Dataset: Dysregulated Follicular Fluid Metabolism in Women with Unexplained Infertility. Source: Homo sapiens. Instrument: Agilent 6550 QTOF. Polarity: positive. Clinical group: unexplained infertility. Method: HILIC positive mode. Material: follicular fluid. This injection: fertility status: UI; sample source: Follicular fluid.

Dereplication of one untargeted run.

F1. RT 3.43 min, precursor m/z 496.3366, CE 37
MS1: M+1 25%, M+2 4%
104.1055/92.9 (C5H14NO+)
124.9979/15.6 (C2H6O4P+)
166.0600/8.1 (C5H13NO3P+)
184.0719/100.0 (C5H15NO4P+)
313.2724/4.2
-> Level 3: LPC 16:0 | C24H50NO7P | [M+H]+. The spectrum gives chain length, not branching or attachment site.

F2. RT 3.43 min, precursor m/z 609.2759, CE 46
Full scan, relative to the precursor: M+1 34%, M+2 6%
160.0736/5.0 (C10H10NO+)
174.0897/78.8 (C11H12NO+)
192.0980/7.4
195.0636/100.0 (C10H11O4+)
200.1050/12.7 (C13H14NO+)
236.1249/9.5 (C13H18NO3+)
238.1169/4.6
336.1533/7.2
365.1811/9.1 (C22H25N2O3+)
397.2065/9.7
-> Formula C33H40N2O9, ion [M+H]+. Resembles Reserpine (COC(=O)C1C2CC3c4[nH]c5cc(OC)ccc5c4CCN3CC2CC(OC(=O)c2cc(OC)c(OC)c(OC)c2)C1OC) but not peak for peak; possibly an isomer.

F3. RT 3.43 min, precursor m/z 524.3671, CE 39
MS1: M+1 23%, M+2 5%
104.1056/60.4 (C5H14NO+)
124.9980/13.4 (C2H6O4P+)
184.0712/100.0 (C5H15NO4P+)
-> Level 3: LPC 18:0 | C26H54NO7P | [M+H]+. Branching and the place of the chain on the backbone are not determined.

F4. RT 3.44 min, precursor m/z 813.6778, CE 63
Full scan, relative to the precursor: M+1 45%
124.9981/17.4 (C2H6O4P+)
184.0713/100.0 (C5H15NO4P+)
185.0732/5.1
-> Fragments are those of a sphingomyelin. Mass fits SM 42:2;O2, C47H93N2O6P, as [M+H]+. Only the total of carbons and double bonds is known.

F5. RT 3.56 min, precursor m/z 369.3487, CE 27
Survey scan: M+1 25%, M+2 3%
105.0670/31.9
107.0847/34.2 (C8H11+)
109.0991/64.9 (C8H13+)
119.0835/60.1 (C9H11+)
121.0996/33.5 (C9H13+)
123.1138/9.3
124.1184/18.4
133.0993/23.7 (C10H13+)
135.1149/50.1 (C10H15+)
137.1273/12.6
143.0782/11.3
147.1148/100.0 (C11H15+)
149.1315/53.3 (C11H17+)
160.1196/10.5
161.1312/88.2 (C12H17+)
173.1283/11.1
175.1440/37.2
189.1658/22.1
191.1779/9.4 (C14H23+)
201.1611/9.2 (C15H21+)
203.1740/11.3
204.1782/9.4
215.1787/18.1
243.2059/18.0
257.2230/10.3 (C19H29+)
280.0538/17.8
287.2697/17.0 (C21H35+)
369.3517/11.2 (precursor)
-> Ion formula C27H45+; adduct and structure open. Estimated probability 0.99.

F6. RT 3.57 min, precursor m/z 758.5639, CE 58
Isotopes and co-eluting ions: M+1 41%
104.1042/4.2
124.9983/8.2 (C2H6O4P+)
184.0711/100.0 (C5H15NO4P+)
-> phosphatidylcholine; PC 34:2; C42H80NO8P; [M+H]+.

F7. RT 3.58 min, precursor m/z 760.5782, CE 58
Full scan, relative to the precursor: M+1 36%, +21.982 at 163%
124.9982/17.1 (C2H6O4P+)
184.0715/100.0 (C5H15NO4P+)
185.0740/4.4
-> [M+H]+ of PC 34:1, C42H82NO8P (rule-based lipid annotation).

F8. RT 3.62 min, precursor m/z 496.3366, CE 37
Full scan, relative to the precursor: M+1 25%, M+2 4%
104.1058/55.9 (C5H14NO+)
124.9979/8.9 (C2H6O4P+)
166.0601/6.2 (C5H13NO3P+)
184.0710/100.0 (C5H15NO4P+)
-> [M+H]+ of LPC 16:0, C24H50NO7P (rule-based lipid annotation).

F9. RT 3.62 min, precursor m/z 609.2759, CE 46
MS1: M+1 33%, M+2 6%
111.0425/4.0 (C6H7O2+)
118.0636/4.2 (C8H8N+)
160.0728/4.6
167.0676/4.2 (C9H11O3+)
174.0888/97.4 (C11H12NO+)
192.0987/5.8
195.0633/100.0 (C10H11O4+)
200.1046/5.1 (C13H14NO+)
214.1076/5.2
236.1273/8.4
336.1552/4.1 (C21H22NO3+)
365.1769/6.0 (C16H29O9+)
397.2078/12.2 (C23H29N2O4+)
-> [M+H]+ of C33H40N2O9: Reserpine, COC(=O)C1C2CC3c4[nH]c5cc(OC)ccc5c4CCN3CC2CC(OC(=O)c2cc(OC)c(OC)c(OC)c2)C1OC, or an isomer much like it. Likely class: Corynanthean-type alkaloids. Estimated probability 0.97.
Chance of each structure for C33H40N2O9 [M+H]+: Reserpine, COC(=O)C1C2CC3c4[nH]c5cc(OC)ccc5c4CCN3CC2CC(OC(=O)c2cc(OC)c(OC)c(OC)c2)C1OC (0.45) | Methoserpidine, COC(=O)C1C2CC3c4[nH]c5ccc(OC)cc5c4CCN3CC2CC(OC(=O)c2cc(OC)c(OC)c(OC)c2)C1OC (0.09) | something else (0.46)

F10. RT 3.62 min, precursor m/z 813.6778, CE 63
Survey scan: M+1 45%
124.9980/26.7 (C2H6O4P+)
184.0712/100.0 (C5H15NO4P+)
185.0746/7.0
-> Fragments are those of a sphingomyelin. Mass fits SM 42:2;O2, C47H93N2O6P, as [M+H]+.

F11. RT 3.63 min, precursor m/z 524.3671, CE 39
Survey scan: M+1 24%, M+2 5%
104.1052/75.8 (C5H14NO+)
124.9984/11.3 (C2H6O4P+)
166.0594/6.9
184.0708/100.0 (C5H15NO4P+)
185.0730/4.4
-> lysophosphatidylcholine; LPC 18:0; C26H54NO7P; [M+H]+. Branching and the place of the chain on the backbone are not determined.

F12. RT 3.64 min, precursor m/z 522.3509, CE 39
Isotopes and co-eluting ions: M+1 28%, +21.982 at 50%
104.1052/78.0 (C5H14NO+)
124.9979/23.1 (C2H6O4P+)
166.0611/5.4 (C5H13NO3P+)
184.0713/100.0 (C5H15NO4P+)
-> [M+H]+ of LPC 18:1, C26H52NO7P (rule-based lipid annotation).

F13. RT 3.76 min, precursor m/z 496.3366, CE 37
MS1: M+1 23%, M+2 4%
104.1059/72.9 (C5H14NO+)
124.9977/19.4 (C2H6O4P+)
184.0715/100.0 (C5H15NO4P+)
185.0733/5.4
-> LPC 16:0, C24H50NO7P, [M+H]+; lysophosphatidylcholine by its class-specific fragments.

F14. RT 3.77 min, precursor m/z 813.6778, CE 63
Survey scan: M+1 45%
124.9979/14.8 (C2H6O4P+)
184.0714/100.0 (C5H15NO4P+)
-> Lipid SM 42:2;O2 (C47H93N2O6P, [M+H]+); chains and positions are not fixed. Estimated probability 0.95.

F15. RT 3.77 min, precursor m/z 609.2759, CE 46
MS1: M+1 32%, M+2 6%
124.0487/5.0
130.0623/4.4
148.0721/5.2
159.0661/6.7
160.0763/5.9
167.0689/4.0 (C9H11O3+)
174.0891/85.8 (C11H12NO+)
192.0990/9.9 (C11H14NO2+)
195.0630/100.0 (C10H11O4+)
200.1022/7.4
204.0986/6.6 (C12H14NO2+)
224.1315/4.6
236.1212/5.0
365.1782/6.3
397.2057/19.0
-> C33H40N2O9, [M+H]+: Reserpine or an isomer (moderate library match). COC(=O)C1C2CC3c4[nH]c5cc(OC)ccc5c4CCN3CC2CC(OC(=O)c2cc(OC)c(OC)c(OC)c2)C1OC

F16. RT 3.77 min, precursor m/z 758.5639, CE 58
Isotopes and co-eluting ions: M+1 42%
104.1051/7.9 (C5H14NO+)
124.9979/18.0 (C2H6O4P+)
184.0710/100.0 (C5H15NO4P+)
-> Level 3: PC 34:2 | C42H80NO8P | [M+H]+.

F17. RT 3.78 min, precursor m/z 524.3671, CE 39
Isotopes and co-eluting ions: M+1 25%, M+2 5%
104.1055/57.8 (C5H14NO+)
124.9977/10.3 (C2H6O4P+)
184.0711/100.0 (C5H15NO4P+)
185.0736/5.0
-> [M+H]+ of LPC 18:0, C26H54NO7P (rule-based lipid annotation). The spectrum gives chain length, not branching or attachment site.

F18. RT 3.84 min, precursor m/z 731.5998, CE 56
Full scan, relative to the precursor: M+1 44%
124.9983/19.7 (C2H6O4P+)
184.0711/100.0 (C5H15NO4P+)
-> Level 3: SM 36:1;O2 | C41H83N2O6P | [M+H]+.

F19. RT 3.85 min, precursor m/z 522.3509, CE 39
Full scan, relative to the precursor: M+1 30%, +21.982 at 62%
104.1054/70.5 (C5H14NO+)
124.9979/18.3 (C2H6O4P+)
166.0603/8.5 (C5H13NO3P+)
184.0714/100.0 (C5H15NO4P+)
-> Lipid: LPC 18:1 (C26H52NO7P, [M+H]+).

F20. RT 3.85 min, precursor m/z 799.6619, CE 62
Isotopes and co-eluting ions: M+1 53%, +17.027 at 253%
124.9987/22.9 (C2H6O4P+)
135.1148/4.5 (C10H15+)
166.0598/5.2
184.0707/100.0 (C5H15NO4P+)
185.0727/4.0
-> Fragments are those of a sphingomyelin. Mass fits SM 41:2;O2, C46H91N2O6P, as [M+H]+.

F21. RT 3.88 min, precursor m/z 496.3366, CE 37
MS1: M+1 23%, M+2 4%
104.1055/52.6 (C5H14NO+)
124.9993/10.5 (C2H6O4P+)
166.0595/8.0
184.0713/100.0 (C5H15NO4P+)
185.0739/6.0
-> Fragments are those of a lysophosphatidylcholine. Mass fits LPC 16:0, C24H50NO7P, as [M+H]+. The spectrum gives chain length, not branching or attachment site.

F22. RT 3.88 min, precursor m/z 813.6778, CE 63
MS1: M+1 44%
124.9981/22.0 (C2H6O4P+)
184.0714/100.0 (C5H15NO4P+)
-> Lipid: SM 42:2;O2 (C47H93N2O6P, [M+H]+). Only the total of carbons and double bonds is known.
